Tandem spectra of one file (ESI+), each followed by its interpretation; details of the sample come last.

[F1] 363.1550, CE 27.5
Strong (above 30% of base peak)	122.060 [C7H8NO+], 140.071 [C7H10NO2+], 172.039 [C10H6NO2+], 204.066 [C11H10NO3+], 206.081 [C11H12NO3+]
Medium (5-30%)	67.055 [C5H7+], 69.071 [C5H9+], 70.066 [C4H8N+], 72.081 [C4H10N+], 84.081 [C5H10N+], 94.066 [C6H8N+], 144.044 [C9H6NO+], 146.060 [C9H8NO+], 148.039 [C8H6NO2+], 161.060 [C10H9O2+], 162.055 [C9H8NO2+], 190.050 [C10H8NO3+], 220.133 [C13H18NO2+], 238.144 [C13H20NO3+], 244.097 [C14H14NO3+], 289.118 [C15H17N2O4+ (C3H6O2 lost)], 301.176, 307.129 [C15H19N2O5+ (C3H4O lost)], 331.130 [C17H19N2O5+ (CH4O lost)], 345.141
Weak (below 5%)	69.034, 81.034 [C5H5O+], 91.055 [C7H7+], 105.070 [C8H9+], 112.076, 123.044, 133.101, 136.076, 147.044, 174.055 [C10H8NO2+], 222.077
ID: Ion formula C18H23N2O6+; adduct and structure open. Estimated probability 0.98.

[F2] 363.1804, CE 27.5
Strong (above 30% of base peak)	147.044 [C9H7O2+], 363.180 [precursor]
Medium (5-30%)	67.055 [C5H7+], 81.034 [C5H5O+], 91.055 [C7H7+], 93.070 [C7H9+], 105.070 [C8H9+], 117.070 [C9H9+], 123.044 [C7H7O2+], 131.085 [C10H11+], 137.060 [C8H9O2+], 161.060 [C10H9O2+], 167.071 [C9H11O3+]
Weak (below 5%)	56.966, 79.055 [C6H7+], 81.071 [C6H9+], 95.050 [C6H7O+], 95.086 [C7H11+], 107.086 [C8H11+], 119.049 [C8H7O+], 119.086 [C9H11+], 121.065 [C8H9O+], 133.101 [C10H13+], 143.086 [C11H11+], 145.065 [C10H9O+], 145.101 [C11H13+], 157.101 [C12H13+], 159.080 [C11H11O+], 163.039 [C9H7O3+], 173.060 [C11H9O2+], 187.075 [C12H11O2+], 189.091 [C12H13O2+], 237.128 [C17H17O+], 291.138 [C20H19O2+ (H8O4 lost)], 309.149 [C20H21O3+ (3 H2O lost)], 345.170 [C20H25O5+ (H2O lost)]
ID: C20H27O6+; most likely C20H26O6 as [M+H]+. No structure assigned. Estimated probability 0.84.
Candidates for C20H26O6 [M+H]+, with the chance of each: 0.17 CC1CCC23COC(=O)C2=CC(O)CC3C1(C)CCC1=CC(=O)OC1O | 0.83 other

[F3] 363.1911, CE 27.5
Strong (above 30% of base peak)	145.028 [C9H5O2+], 177.055 [C10H9O3+], 234.113 [C13H16NO3+], 363.192 [precursor]
Medium (5-30%)	84.081 [C5H10N+], 117.034 [C8H5O+], 187.144 [C9H19N2O2+], 303.170 [C17H23N2O3+ (C2H4O2 lost)]
Weak (below 5%)	89.039, 149.059 [C9H9O2+], 170.118
ID: C19H27N2O5+; most likely C19H26N2O5 as [M+H]+. No structure assigned. Estimated probability 0.93.

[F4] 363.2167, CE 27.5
Strong (above 30% of base peak)	331.191 [C20H27O4+ (CH4O lost)]
Medium (5-30%)	81.071 [C6H9+], 91.055 [C7H7+], 93.070 [C7H9+], 95.086 [C7H11+], 105.070 [C8H9+], 117.070 [C9H9+], 119.086 [C9H11+], 131.086 [C10H11+], 143.086 [C11H11+], 157.101 [C12H13+], 159.117 [C12H15+], 199.148 [C15H19+], 295.169 [C20H23O2+ (CH8O3 lost)], 363.217 [precursor]
Weak (below 5%)	67.055, 79.055 [C6H7+], 107.086 [C8H11+], 109.102, 129.070, 133.101 [C10H13+], 145.101 [C11H13+], 147.117, 155.086, 165.091, 169.101 [C13H13+], 171.117 [C13H15+], 183.117, 197.133, 217.159, 221.133, 249.164, 267.175 [C19H23O+ (C2H8O4 lost)], 277.158, 323.170, 345.165
ID: C21H31O5+; most likely C21H30O5 as [M+H]+. No structure assigned. Estimated probability 0.90.

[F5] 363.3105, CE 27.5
Strong (above 30% of base peak)	67.055 [C5H7+], 69.071 [C5H9+], 81.071 [C6H9+], 93.070 [C7H9+], 95.086 [C7H11+], 107.086 [C8H11+], 109.102 [C8H13+], 123.117 [C9H15+], 291.268 [C20H35O+ (H8O4 lost)], 302.175
Medium (5-30%)	55.055 [C4H7+], 56.966, 57.071 [C4H9+], 71.086 [C5H11+], 79.055 [C6H7+], 83.086 [C6H11+], 91.055 [C7H7+], 97.065 [C6H9O+], 105.071 [C8H9+], 111.081 [C7H11O+], 111.117 [C8H15+], 119.086 [C9H11+], 121.101 [C9H13+], 131.086 [C10H11+], 135.117 [C10H15+], 137.133 [C10H17+], 139.112 [C9H15O+], 147.117 [C11H15+], 149.133 [C11H17+], 153.128 [C10H17O+], 155.143 [C10H19O+], 163.039, 167.071, 176.107, 205.111, 309.280 [C20H37O2+ (3 H2O lost)]
ID: C20H43O5+; most likely C20H42O5 as [M+H]+. No structure assigned. Estimated probability 0.91.

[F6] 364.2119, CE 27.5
Strong (above 30% of base peak)	347.186 [C20H27O5+ (NH3 lost)], 364.213 [precursor]
Medium (5-30%)	81.071 [C6H9+], 93.071 [C7H9+], 105.070 [C8H9+], 117.070 [C9H9+], 119.086 [C9H11+], 131.086 [C10H11+], 145.065 [C10H9O+], 145.101 [C11H13+], 157.101 [C12H13+], 159.117 [C12H15+], 167.071 [C9H11O3+], 168.074, 177.055 [C10H9O3+], 178.058, 187.148 [C14H19+], 215.144 [C15H19O+], 235.115, 265.159 [C19H21O+ (CH9NO4 lost)], 283.171 [C19H23O2+ (CH7NO3 lost)], 293.154 [C20H21O2+ (H9NO3 lost)], 311.164, 329.174 [C20H25O4+ (H2O + NH3 lost)]
Weak (below 5%)	79.055 [C6H7+], 81.034, 91.055 [C7H7+], 143.086 [C11H11+], 145.028 [C9H5O2+], 147.081 [C10H11O+], 155.086 [C12H11+], 163.039 [C9H7O3+], 169.101 [C13H13+], 171.116 [C13H15+], 173.132, 233.154 [C15H21O2+]
ID: C20H30NO5+; most likely C20H26O5 as [M+NH4]+. No structure assigned. Estimated probability 0.96.

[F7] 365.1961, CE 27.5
Strong (above 30% of base peak)	329.175 [C20H25O4+ (2 H2O lost)], 365.196 [precursor]
Medium (5-30%)	79.055 [C6H7+], 81.071 [C6H9+], 91.055 [C7H7+], 93.071 [C7H9+], 95.086 [C7H11+], 105.070 [C8H9+], 107.086 [C8H11+], 109.065 [C7H9O+], 110.073, 119.086 [C9H11+], 121.065 [C8H9O+], 123.081 [C8H11O+], 129.070 [C10H9+], 131.049 [C9H7O+], 131.086 [C10H11+], 135.080 [C9H11O+], 136.062, 143.086 [C11H11+], 145.065 [C10H9O+], 145.101 [C11H13+], 147.080 [C10H11O+], 157.101 [C12H13+], 161.096 [C11H13O+], 187.112 [C13H15O+], 211.111, 227.143 [C16H19O+], 255.138 [C17H19O2+], 269.153 [C18H21O2+ (C2H8O4 lost)], 273.149 [C17H21O3+ (C3H8O3 lost)], 287.165 [C18H23O3+ (C2H6O3 lost)], 297.150, 312.172 [C20H24O3+•], 347.186 [C20H27O5+ (H2O lost)], 348.193 [C20H28O5+•]
ID: C20H29O6+; most likely C20H28O6 as [M+H]+. No structure assigned. Estimated probability 0.84.

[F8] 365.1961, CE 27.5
Strong (above 30% of base peak)	161.060 [C10H9O2+], 265.159 [C19H21O+], 283.169 [C19H23O2+ (CH6O4 lost)], 293.154 [C20H21O2+ (H8O4 lost)], 311.164 [C20H23O3+ (3 H2O lost)], 329.174 [C20H25O4+ (2 H2O lost)]
Medium (5-30%)	79.055 [C6H7+], 81.071 [C6H9+], 91.055 [C7H7+], 93.070 [C7H9+], 105.070 [C8H9+], 107.086 [C8H11+], 117.070 [C9H9+], 119.086 [C9H11+], 121.065 [C8H9O+], 125.060 [C7H9O2+], 129.070 [C10H9+], 131.086 [C10H11+], 135.080 [C9H11O+], 143.086 [C11H11+], 145.101 [C11H13+], 147.080 [C10H11O+], 155.086 [C12H11+], 157.102 [C12H13+], 159.117 [C12H15+], 181.101 [C14H13+], 185.096 [C13H13O+], 195.117 [C15H15+], 213.127 [C15H17O+], 223.148 [C17H19+], 237.127 [C17H17O+], 255.174 [C18H23O+], 301.179, 319.190, 347.186 [C20H27O5+ (H2O lost)], 365.197 [precursor]
ID: C20H29O6+; most likely C20H28O6 as [M+H]+. No structure assigned. Estimated probability 0.84.

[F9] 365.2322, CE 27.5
Strong (above 30% of base peak)	67.055 [C5H7+], 69.071 [C5H9+], 79.055 [C6H7+], 291.195 [C18H27O3+ (C3H6O2 lost)], 365.233 [precursor]
Medium (5-30%)	55.019 [C3H3O+], 55.055 [C4H7+], 56.966, 57.034 [C3H5O+], 69.034 [C4H5O+], 81.034 [C5H5O+], 81.071 [C6H9+], 83.086 [C6H11+], 91.055 [C7H7+], 93.071 [C7H9+], 95.050 [C6H7O+], 95.086 [C7H11+], 97.029 [C5H5O2+], 97.102 [C7H13+], 105.070 [C8H9+], 107.050 [C7H7O+], 107.086 [C8H11+], 109.102 [C8H13+], 117.070 [C9H9+], 119.086 [C9H11+], 121.101 [C9H13+], 125.096 [C8H13O+], 131.086 [C10H11+], 133.101 [C10H13+], 143.085 [C11H11+], 145.101 [C11H13+], 157.102 [C12H13+], 159.117 [C12H15+], 223.133 [C13H19O3+], 273.185 [C18H25O2+ (C3H8O3 lost)], 285.101
ID: Ion formula C21H33O5+; adduct and structure open. Estimated probability 0.99.

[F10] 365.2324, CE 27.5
Strong (above 30% of base peak)	55.055 [C4H7+], 67.055 [C5H7+], 69.071 [C5H9+], 79.055 [C6H7+], 81.071 [C6H9+], 291.195 [C18H27O3+ (C3H6O2 lost)], 365.232 [precursor]
Medium (5-30%)	55.019 [C3H3O+], 56.966, 57.034 [C3H5O+], 69.034 [C4H5O+], 81.034 [C5H5O+], 83.050 [C5H7O+], 83.086 [C6H11+], 91.055 [C7H7+], 93.071 [C7H9+], 95.050 [C6H7O+], 95.086 [C7H11+], 97.029 [C5H5O2+], 97.065 [C6H9O+], 97.102 [C7H13+], 105.070 [C8H9+], 107.049 [C7H7O+], 107.086 [C8H11+], 109.102 [C8H13+], 117.070 [C9H9+], 119.086 [C9H11+], 125.096 [C8H13O+], 131.086 [C10H11+], 133.101 [C10H13+], 135.081 [C9H11O+], 145.101 [C11H13+], 189.112 [C9H17O4+], 223.133 [C13H19O3+], 273.185 [C18H25O2+ (C3H8O3 lost)], 347.131
ID: Ion formula C21H33O5+; adduct and structure open. Estimated probability 0.99.

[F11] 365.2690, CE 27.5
Strong (above 30% of base peak)	347.258 [C22H35O3+ (H2O lost)], 365.269 [precursor]
Medium (5-30%)	69.071 [C5H9+], 81.071 [C6H9+], 165.091 [C10H13O2+], 305.248 [C20H33O2+ (C2H4O2 lost)]
Weak (below 5%)	55.055 [C4H7+], 57.071 [C4H9+], 67.055 [C5H7+], 79.055 [C6H7+], 85.065, 91.055 [C7H7+], 93.070 [C7H9+], 95.086 [C7H11+], 97.065, 104.107, 105.070, 107.086 [C8H11+], 109.065 [C7H9O+], 109.101 [C8H13+], 111.044, 119.086 [C9H11+], 121.101, 123.081 [C8H11O+], 125.060, 135.081 [C9H11O+], 135.116, 147.117, 151.076 [C9H11O2+], 152.083, 179.107, 184.074, 208.146, 221.153, 263.200, 319.264 [C21H35O2+ (CH2O2 lost)]
ID: Ion formula C22H37O4+; adduct and structure open. Estimated probability 0.99.

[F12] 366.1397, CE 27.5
Strong (above 30% of base peak)	126.055 [C6H8NO2+], 138.055 [C7H8NO2+], 204.087 [C8H14NO5+]
Medium (5-30%)	69.034 [C4H5O+], 81.034 [C5H5O+], 84.045 [C4H6NO+], 85.029 [C4H5O2+], 96.045 [C5H6NO+], 97.029 [C5H5O2+], 98.061 [C5H8NO+], 144.066 [C6H10NO3+], 168.066 [C8H10NO3+], 186.076 [C8H12NO4+], 366.139 [precursor]
Weak (below 5%)	61.029, 70.066, 71.050, 91.055, 99.045, 109.029 [C6H5O2+], 127.039, 149.024, 193.050, 267.091, 285.101
ID: Ion formula C14H24NO10+; adduct and structure open. Likely class: Organooxygen compounds. Estimated probability 1.00.

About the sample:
Organism listed for the study: Coffea arabica
Mass spectrometer: Q Exactive
Dataset: Reference metabolome of Coffea arabica, several tissues, redundant spectra removed
